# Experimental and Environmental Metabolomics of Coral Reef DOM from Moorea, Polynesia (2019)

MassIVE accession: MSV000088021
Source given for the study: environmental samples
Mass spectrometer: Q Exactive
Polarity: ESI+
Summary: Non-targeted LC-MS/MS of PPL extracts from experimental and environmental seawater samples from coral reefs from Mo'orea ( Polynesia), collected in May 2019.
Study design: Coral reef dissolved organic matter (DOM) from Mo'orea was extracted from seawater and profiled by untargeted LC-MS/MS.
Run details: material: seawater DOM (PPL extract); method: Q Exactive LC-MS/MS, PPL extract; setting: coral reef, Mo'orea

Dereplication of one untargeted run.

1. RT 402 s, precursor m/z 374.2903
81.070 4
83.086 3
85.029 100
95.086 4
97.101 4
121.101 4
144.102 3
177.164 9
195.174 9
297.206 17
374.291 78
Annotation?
CAR 13:0;O, C20H39NO5, [M+H]+; acylcarnitine by its class-specific fragments.
Peaks:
  85.029: C4H5O2+
  95.086: C7H11+
  97.101: C7H13+
  121.101: C9H13+
  177.164: C13H21+
  195.174: C13H23O+
  297.206: C17H29O4+ (loss of C3H11NO)
  374.291: precursor

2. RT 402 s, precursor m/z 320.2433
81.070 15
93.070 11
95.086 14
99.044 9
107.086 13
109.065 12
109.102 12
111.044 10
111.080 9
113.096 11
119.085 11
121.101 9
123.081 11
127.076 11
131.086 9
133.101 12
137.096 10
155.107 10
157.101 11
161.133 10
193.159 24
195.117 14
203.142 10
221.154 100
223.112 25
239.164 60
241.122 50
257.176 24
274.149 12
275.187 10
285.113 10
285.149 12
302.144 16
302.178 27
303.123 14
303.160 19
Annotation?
Ion C16H34NO5+, likely [M+NH4]+ of C16H30O5; structure open.
Peaks:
  81.070: C6H9+
  93.070: C7H9+
  95.086: C7H11+
  99.044: C5H7O2+
  107.086: C8H11+
  109.065: C7H9O+
  109.102: C8H13+
  111.044: C6H7O2+
  111.080: C7H11O+
  113.096: C7H13O+
  119.085: C9H11+
  121.101: C9H13+
  123.081: C8H11O+
  127.076: C7H11O2+
  131.086: C10H11+
  133.101: C10H13+
  137.096: C9H13O+
  155.107: C9H15O2+
  157.101: C12H13+
  161.133: C12H17+
  193.159: C13H21O+
  203.142: C14H19O+
  221.154: C14H21O2+ (loss of C2H13NO3)
  239.164: C14H23O3+ (loss of C2H11NO2)
  257.176: C14H25O4+ (loss of C2H9NO)

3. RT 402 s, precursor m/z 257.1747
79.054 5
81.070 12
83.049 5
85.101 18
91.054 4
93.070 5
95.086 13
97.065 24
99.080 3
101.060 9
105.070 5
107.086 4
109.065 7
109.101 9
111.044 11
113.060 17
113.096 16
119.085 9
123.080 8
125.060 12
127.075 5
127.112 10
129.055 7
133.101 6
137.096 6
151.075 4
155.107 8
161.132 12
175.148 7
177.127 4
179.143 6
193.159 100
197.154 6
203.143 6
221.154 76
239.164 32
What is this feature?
Ion formula C14H25O4+; adduct and structure open. Co-elutes with 2, which gives this ion as a fragment: possibly formed in the source.
Peaks:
  79.054: C6H7+
  81.070: C6H9+
  83.049: C5H7O+
  85.101: C6H13+
  93.070: C7H9+
  95.086: C7H11+
  97.065: C6H9O+
  101.060: C5H9O2+
  105.070: C8H9+
  109.065: C7H9O+
  109.101: C8H13+
  111.044: C6H7O2+
  113.060: C6H9O2+
  113.096: C7H13O+
  119.085: C9H11+
  123.080: C8H11O+
  125.060: C7H9O2+
  127.075: C7H11O2+
  127.112: C8H15O+
  129.055: C6H9O3+
  133.101: C10H13+
  137.096: C9H13O+
  155.107: C9H15O2+
  161.132: C12H17+ (loss of C2H8O4)
  175.148: C13H19+ (loss of CH6O4)
  179.143: C12H19O+ (loss of C2H6O3)
  193.159: C13H21O+ (loss of CH2O2 + H2O)
  197.154: C12H21O2+ (loss of C2H4O2)
  203.143: C14H19O+ (loss of 3 H2O)
  221.154: C14H21O2+ (loss of 2 H2O)
  239.164: C14H23O3+ (loss of H2O)

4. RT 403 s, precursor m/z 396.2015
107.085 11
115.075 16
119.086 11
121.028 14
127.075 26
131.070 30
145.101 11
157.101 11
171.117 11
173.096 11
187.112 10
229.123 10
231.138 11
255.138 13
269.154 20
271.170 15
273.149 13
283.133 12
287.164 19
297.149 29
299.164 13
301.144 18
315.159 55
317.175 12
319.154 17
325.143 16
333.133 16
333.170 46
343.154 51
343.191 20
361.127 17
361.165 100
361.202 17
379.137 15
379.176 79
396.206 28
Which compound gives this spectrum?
Ion C20H30NO7+, likely [M+NH4]+ of C20H26O7; structure open.
Peaks:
  107.085: C8H11+
  115.075: C6H11O2+
  119.086: C9H11+
  121.028: C7H5O2+
  127.075: C7H11O2+
  131.070: C6H11O3+
  145.101: C11H13+
  157.101: C12H13+
  171.117: C13H15+
  173.096: C12H13O+
  187.112: C13H15O+
  229.123: C15H17O2+
  231.138: C15H19O2+
  255.138: C17H19O2+
  269.154: C18H21O2+
  271.170: C18H23O2+
  273.149: C17H21O3+
  283.133: C18H19O3+
  287.164: C18H23O3+
  297.149: C19H21O3+ (loss of CH9NO4)
  299.164: C19H23O3+ (loss of CH7NO4)
  301.144: C18H21O4+ (loss of C2H9NO3)
  315.159: C19H23O4+ (loss of CH7NO3)
  317.175: C19H25O4+ (loss of CH5NO3)
  319.154: C18H23O5+ (loss of C2H7NO2)
  325.143: C20H21O4+ (loss of H9NO3)
  333.133: C18H21O6+ (loss of C2H9NO)
  333.170: C19H25O5+ (loss of CH5NO2)
  343.154: C20H23O5+ (loss of 2 H2O + NH3)
  361.165: C20H25O6+ (loss of H2O + NH3)
  379.176: C20H27O7+ (loss of NH3)
  396.206: precursor

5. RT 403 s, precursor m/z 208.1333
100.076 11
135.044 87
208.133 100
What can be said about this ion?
Ion formula C12H18NO2+; adduct and structure open. Class: Benzene and substituted derivatives.
Peaks:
  100.076: C5H10NO+
  135.044: C8H7O2+ (loss of C4H11N)
  208.133: precursor

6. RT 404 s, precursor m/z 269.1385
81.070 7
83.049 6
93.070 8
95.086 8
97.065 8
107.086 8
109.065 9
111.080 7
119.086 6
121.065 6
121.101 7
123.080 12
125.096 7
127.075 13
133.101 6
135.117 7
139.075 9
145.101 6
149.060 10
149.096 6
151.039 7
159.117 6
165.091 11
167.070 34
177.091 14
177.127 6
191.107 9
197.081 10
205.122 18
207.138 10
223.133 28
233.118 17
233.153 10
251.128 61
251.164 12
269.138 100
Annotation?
Ion formula C14H21O5+; adduct and structure open.
Peaks:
  81.070: C6H9+
  83.049: C5H7O+
  93.070: C7H9+
  95.086: C7H11+
  97.065: C6H9O+
  107.086: C8H11+
  109.065: C7H9O+
  111.080: C7H11O+
  119.086: C9H11+
  121.065: C8H9O+
  121.101: C9H13+
  123.080: C8H11O+
  125.096: C8H13O+
  127.075: C7H11O2+
  133.101: C10H13+
  135.117: C10H15+
  139.075: C8H11O2+
  145.101: C11H13+
  149.060: C9H9O2+
  149.096: C10H13O+
  151.039: C8H7O3+
  159.117: C12H15+
  165.091: C10H13O2+
  167.070: C9H11O3+
  177.091: C11H13O2+ (loss of C3H8O3)
  177.127: C12H17O+ (loss of C2H4O4)
  191.107: C12H15O2+ (loss of C2H6O3)
  197.081: C10H13O4+ (loss of C4H8O)
  205.122: C13H17O2+ (loss of CH2O2 + H2O)
  207.138: C13H19O2+ (loss of CH2O3)
  223.133: C13H19O3+ (loss of CH2O2)
  233.118: C14H17O3+ (loss of 2 H2O)
  251.128: C14H19O4+ (loss of H2O)
  269.138: precursor

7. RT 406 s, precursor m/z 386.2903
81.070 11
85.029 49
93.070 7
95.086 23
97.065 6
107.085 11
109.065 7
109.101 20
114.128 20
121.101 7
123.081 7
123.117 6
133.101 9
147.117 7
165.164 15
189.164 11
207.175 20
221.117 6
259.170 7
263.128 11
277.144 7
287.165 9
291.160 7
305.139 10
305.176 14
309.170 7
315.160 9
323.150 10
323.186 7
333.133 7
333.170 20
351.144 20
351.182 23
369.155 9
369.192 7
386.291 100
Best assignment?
Ion formula C21H40NO5+; adduct and structure open.
Peaks:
  81.070: C6H9+
  85.029: C4H5O2+
  93.070: C7H9+
  95.086: C7H11+
  97.065: C6H9O+
  107.085: C8H11+
  109.065: C7H9O+
  109.101: C8H13+
  114.128: C7H16N+
  121.101: C9H13+
  123.081: C8H11O+
  123.117: C9H15+
  133.101: C10H13+
  147.117: C11H15+
  165.164: C12H21+
  189.164: C14H21+
  207.175: C14H23O+
  386.291: precursor

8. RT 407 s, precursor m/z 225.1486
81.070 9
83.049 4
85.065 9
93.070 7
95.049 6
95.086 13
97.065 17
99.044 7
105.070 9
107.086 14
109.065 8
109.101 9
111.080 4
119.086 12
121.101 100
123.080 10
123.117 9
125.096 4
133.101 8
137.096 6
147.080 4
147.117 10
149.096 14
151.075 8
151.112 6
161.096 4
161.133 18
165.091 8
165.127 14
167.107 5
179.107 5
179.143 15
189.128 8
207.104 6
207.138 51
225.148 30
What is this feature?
Ion C13H21O3+, likely [M+H]+ of C13H20O3; structure open.
Peaks:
  81.070: C6H9+
  83.049: C5H7O+
  85.065: C5H9O+
  93.070: C7H9+
  95.049: C6H7O+
  95.086: C7H11+
  97.065: C6H9O+
  99.044: C5H7O2+
  105.070: C8H9+
  107.086: C8H11+
  109.065: C7H9O+
  109.101: C8H13+
  111.080: C7H11O+
  119.086: C9H11+
  121.101: C9H13+
  123.080: C8H11O+
  123.117: C9H15+
  125.096: C8H13O+
  133.101: C10H13+ (loss of C3H8O3)
  137.096: C9H13O+ (loss of C4H8O2)
  147.117: C11H15+ (loss of C2H6O3)
  149.096: C10H13O+ (loss of C3H8O2)
  151.075: C9H11O2+ (loss of C4H10O)
  151.112: C10H15O+ (loss of C3H6O2)
  161.096: C11H13O+ (loss of C2H8O2)
  161.133: C12H17+ (loss of CH2O2 + H2O)
  165.091: C10H13O2+ (loss of C3H8O)
  165.127: C11H17O+ (loss of C2H4O2)
  167.107: C10H15O2+ (loss of C3H6O)
  179.107: C11H15O2+ (loss of C2H6O)
  179.143: C12H19O+ (loss of CH2O2)
  189.128: C13H17O+ (loss of 2 H2O)
  207.138: C13H19O2+ (loss of H2O)
  225.148: precursor

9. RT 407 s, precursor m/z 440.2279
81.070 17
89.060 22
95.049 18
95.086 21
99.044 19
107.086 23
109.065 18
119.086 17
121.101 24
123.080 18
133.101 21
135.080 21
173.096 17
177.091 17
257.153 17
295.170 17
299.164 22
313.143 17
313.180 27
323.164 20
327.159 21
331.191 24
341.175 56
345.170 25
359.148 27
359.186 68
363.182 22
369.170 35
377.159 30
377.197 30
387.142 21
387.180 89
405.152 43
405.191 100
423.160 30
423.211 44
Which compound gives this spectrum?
Ion C22H34NO8+, likely [M+NH4]+ of C22H30O8; structure open.
Peaks:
  81.070: C6H9+
  89.060: C4H9O2+
  95.049: C6H7O+
  95.086: C7H11+
  99.044: C5H7O2+
  107.086: C8H11+
  109.065: C7H9O+
  119.086: C9H11+
  121.101: C9H13+
  123.080: C8H11O+
  133.101: C10H13+
  135.080: C9H11O+
  173.096: C12H13O+
  177.091: C11H13O2+
  257.153: C17H21O2+
  295.170: C20H23O2+
  299.164: C19H23O3+
  313.143: C19H21O4+
  313.180: C20H25O3+
  323.164: C21H23O3+
  327.159: C20H23O4+
  331.191: C20H27O4+
  341.175: C21H25O4+ (loss of CH9NO4)
  345.170: C20H25O5+ (loss of C2H9NO3)
  359.148: C20H23O6+ (loss of C2H11NO2)
  359.186: C21H27O5+ (loss of CH7NO3)
  369.170: C22H25O5+ (loss of H9NO3)
  377.159: C20H25O7+ (loss of C2H9NO)
  377.197: C21H29O6+ (loss of CH5NO2)
  387.180: C22H27O6+ (loss of 2 H2O + NH3)
  405.191: C22H29O7+ (loss of H2O + NH3)

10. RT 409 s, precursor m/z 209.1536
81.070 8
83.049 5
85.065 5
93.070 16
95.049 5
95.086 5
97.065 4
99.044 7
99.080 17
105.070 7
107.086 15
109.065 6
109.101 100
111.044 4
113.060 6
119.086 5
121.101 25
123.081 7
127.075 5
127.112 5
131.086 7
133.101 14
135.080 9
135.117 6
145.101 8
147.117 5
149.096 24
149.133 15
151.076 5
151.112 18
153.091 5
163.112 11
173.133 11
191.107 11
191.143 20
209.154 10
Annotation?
Ion formula C13H21O2+; adduct and structure open.
Peaks:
  81.070: C6H9+
  83.049: C5H7O+
  85.065: C5H9O+
  93.070: C7H9+
  95.049: C6H7O+
  95.086: C7H11+
  97.065: C6H9O+
  99.044: C5H7O2+
  99.080: C6H11O+
  105.070: C8H9+
  107.086: C8H11+
  109.065: C7H9O+
  109.101: C8H13+
  111.044: C6H7O2+ (loss of C7H14)
  113.060: C6H9O2+ (loss of C7H12)
  119.086: C9H11+ (loss of C4H10O2)
  121.101: C9H13+ (loss of C4H8O2)
  123.081: C8H11O+ (loss of C5H10O)
  127.075: C7H11O2+ (loss of C6H10)
  127.112: C8H15O+ (loss of C5H6O)
  131.086: C10H11+ (loss of C3H10O2)
  133.101: C10H13+ (loss of C3H8O2)
  135.080: C9H11O+ (loss of C4H10O)
  135.117: C10H15+ (loss of C3H6O2)
  145.101: C11H13+ (loss of C2H8O2)
  147.117: C11H15+ (loss of C2H6O2)
  149.096: C10H13O+ (loss of C3H8O)
  149.133: C11H17+ (loss of C2H4O2)
  151.076: C9H11O2+ (loss of C4H10)
  151.112: C10H15O+ (loss of C3H6O)
  153.091: C9H13O2+ (loss of C4H8)
  163.112: C11H15O+ (loss of C2H6O)
  173.133: C13H17+ (loss of 2 H2O)
  191.143: C13H19O+ (loss of H2O)
  209.154: precursor

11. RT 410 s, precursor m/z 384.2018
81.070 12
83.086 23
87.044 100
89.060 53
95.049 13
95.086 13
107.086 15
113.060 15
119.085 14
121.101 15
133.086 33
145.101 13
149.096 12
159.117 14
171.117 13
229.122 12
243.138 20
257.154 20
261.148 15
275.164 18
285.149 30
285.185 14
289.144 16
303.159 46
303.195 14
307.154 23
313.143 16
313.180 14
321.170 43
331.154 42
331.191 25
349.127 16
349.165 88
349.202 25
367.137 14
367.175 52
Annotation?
Ion C19H30NO7+, likely [M+NH4]+ of C19H26O7; structure open.
Peaks:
  81.070: C6H9+
  83.086: C6H11+
  87.044: C4H7O2+
  89.060: C4H9O2+
  95.049: C6H7O+
  95.086: C7H11+
  107.086: C8H11+
  113.060: C6H9O2+
  119.085: C9H11+
  121.101: C9H13+
  133.086: C6H13O3+
  145.101: C11H13+
  149.096: C10H13O+
  159.117: C12H15+
  171.117: C13H15+
  243.138: C16H19O2+
  257.154: C17H21O2+
  261.148: C16H21O3+
  275.164: C17H23O3+
  285.149: C18H21O3+ (loss of CH9NO4)
  289.144: C17H21O4+ (loss of C2H9NO3)
  303.159: C18H23O4+ (loss of CH7NO3)
  307.154: C17H23O5+ (loss of C2H7NO2)
  313.143: C19H21O4+ (loss of H9NO3)
  321.170: C18H25O5+ (loss of CH5NO2)
  331.154: C19H23O5+ (loss of 2 H2O + NH3)
  349.165: C19H25O6+ (loss of H2O + NH3)
  367.175: C19H27O7+ (loss of NH3)

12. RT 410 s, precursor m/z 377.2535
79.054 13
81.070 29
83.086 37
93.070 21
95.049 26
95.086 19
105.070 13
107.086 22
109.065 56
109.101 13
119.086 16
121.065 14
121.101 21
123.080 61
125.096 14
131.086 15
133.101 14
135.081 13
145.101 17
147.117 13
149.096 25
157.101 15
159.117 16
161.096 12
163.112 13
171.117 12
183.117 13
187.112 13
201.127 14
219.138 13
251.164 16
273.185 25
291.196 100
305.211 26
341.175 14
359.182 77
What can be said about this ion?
Ion C19H37O7+, likely [M+H]+ of C19H36O7; structure open. Class: Fatty Acyls.
Peaks:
  79.054: C6H7+
  81.070: C6H9+
  83.086: C6H11+
  93.070: C7H9+
  95.049: C6H7O+
  95.086: C7H11+
  105.070: C8H9+
  107.086: C8H11+
  109.065: C7H9O+
  109.101: C8H13+
  119.086: C9H11+
  121.065: C8H9O+
  121.101: C9H13+
  123.080: C8H11O+
  125.096: C8H13O+
  131.086: C10H11+
  133.101: C10H13+
  135.081: C9H11O+
  145.101: C11H13+
  147.117: C11H15+
  149.096: C10H13O+
  157.101: C12H13+
  159.117: C12H15+
  161.096: C11H13O+
  163.112: C11H15O+
  171.117: C13H15+
  183.117: C14H15+
  187.112: C13H15O+
  201.127: C14H17O+
  273.185: C18H25O2+
  291.196: C18H27O3+ (loss of CH10O4)
  305.211: C19H29O3+ (loss of H8O4)
